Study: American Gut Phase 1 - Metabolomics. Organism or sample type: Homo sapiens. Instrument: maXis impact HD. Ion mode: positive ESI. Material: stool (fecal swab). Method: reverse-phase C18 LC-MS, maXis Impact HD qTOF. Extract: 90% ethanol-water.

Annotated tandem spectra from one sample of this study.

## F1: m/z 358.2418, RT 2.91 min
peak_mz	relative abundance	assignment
89.0556	14
90.0618	5
103.0745	21	C5H11O2+
133.0851	23
134.0873	6
147.1006	20	C7H15O3+
148.1010	9
163.0750	3
171.1042	4
177.1125	15
196.1663	3
207.0631	4
211.0234	4
217.1051	6
221.1370	3
222.1460	5
239.1488	3
251.0132	3
253.1252	4
253.1528	3
284.1402	3
299.0459	4
309.1814	3
323.1282	4
328.2108	3
339.7841	4
341.1636	4
341.2151	100	C15H33O8+
342.1259	3
342.2198	11
347.1854	3
350.1830	3
355.2891	4
356.2004	3
356.6813	3
358.2442	51	precursor
Interpretation: Ion C15H36NO8+, likely [M+NH4]+ of C15H32O8; structure open. (p = 0.93).
Possible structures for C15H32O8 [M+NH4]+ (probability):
- COCCOCCOCCOCCOCCOCCOCCO: 0.45
- OCCCOCCOCCOCCOCCOCCOCCO: 0.25
- CC(O)COCCOCCOCCOCCOCCOCCO: 0.03
- something else: 0.27

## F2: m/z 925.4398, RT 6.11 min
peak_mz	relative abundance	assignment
147.1157	4	C11H15+
155.1011	4
157.0981	4
159.1130	7
169.0974	3
179.0831	4
185.1331	3	C14H17+
209.1294	5
365.2463	9
445.2720	5
485.3025	3
505.2936	5
565.3192	5
577.1246	4
625.3316	13	C34H50NaO9+
627.3344	3
685.3617	8
687.3383	5
745.3801	8
746.3799	6	C38H59NaO13+•
747.3651	4
785.4111	4
805.3806	8
825.5602	10
838.5037	3
845.4862	4
865.4236	18	C44H65O17+
866.4177	7
867.4344	8
868.3897	4
921.5148	4
921.9918	4
922.6185	5
923.4514	4
923.5895	3
925.4418	100	precursor
Interpretation: The ion is C44H70NaO19+. (p = 0.90)

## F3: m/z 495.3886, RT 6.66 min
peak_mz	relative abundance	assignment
85.1000	15	C6H13+
89.0587	100	C4H9O2+
97.1017	5	C7H13+
99.1155	6
109.0995	4
111.1162	8	C8H15+
113.1313	5	C8H17+
117.0723	3
117.0929	6
121.0643	3
121.0997	4
127.1474	5	C9H19+
133.0848	84
134.0865	5
151.0919	3
168.1049	4
169.1953	25	C12H25+
177.1106	47
177.1681	3
213.2183	9
221.1388	12	C10H21O5+
239.1467	3
255.2265	3
257.2473	16	C16H33O2+
301.2743	18	C18H37O3+
302.2787	4
315.2348	3
317.2332	3
327.1991	31	C14H31O8+
328.2065	6
355.2223	4
375.2472	8
434.3067	3
435.2653	8
492.7982	4
495.3907	75	precursor
Interpretation: Ion C26H55O8+, likely [M+H]+ of C26H54O8; structure open. (p = 0.95).
Possible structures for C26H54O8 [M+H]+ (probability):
- Dodecylheptaglycol, CCCCCCCCCCCCOCCOCCOCCOCCOCCOCCOCCO: 0.48
- something else: 0.52

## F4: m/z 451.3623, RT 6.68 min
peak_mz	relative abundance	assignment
85.0998	13
87.0428	3
89.0586	100
90.0626	9
99.1159	8	C7H15+
100.1194	5
111.1147	6
117.0896	9
127.1491	3
133.0852	50
149.0955	4	C10H13O+
151.0947	6
166.9965	4
169.1922	11
177.1114	35
178.1167	6
195.1211	10
213.2142	9
213.9599	3
214.2218	4
221.1382	17
239.1480	9	C10H23O6+
241.2129	18
257.2485	21	C16H33O2+
258.2501	6
259.2478	4
283.1748	36	C12H27O7+
284.1700	5
301.2724	14	C18H37O3+
385.3073	5
403.3153	3
404.3187	4
407.3362	8	C22H47O6+
431.3214	7
449.2798	5
451.3614	65	precursor
Interpretation: Ion C24H51O7+, likely [M+H]+ of C24H50O7; structure open. Likely class: Organooxygen compounds. (p = 0.96).
Possible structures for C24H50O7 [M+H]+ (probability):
- Hexaethylene glycol monododecyl ether, CCCCCCCCCCCCOCCOCCOCCOCCOCCOCCO: 0.46
- something else: 0.54
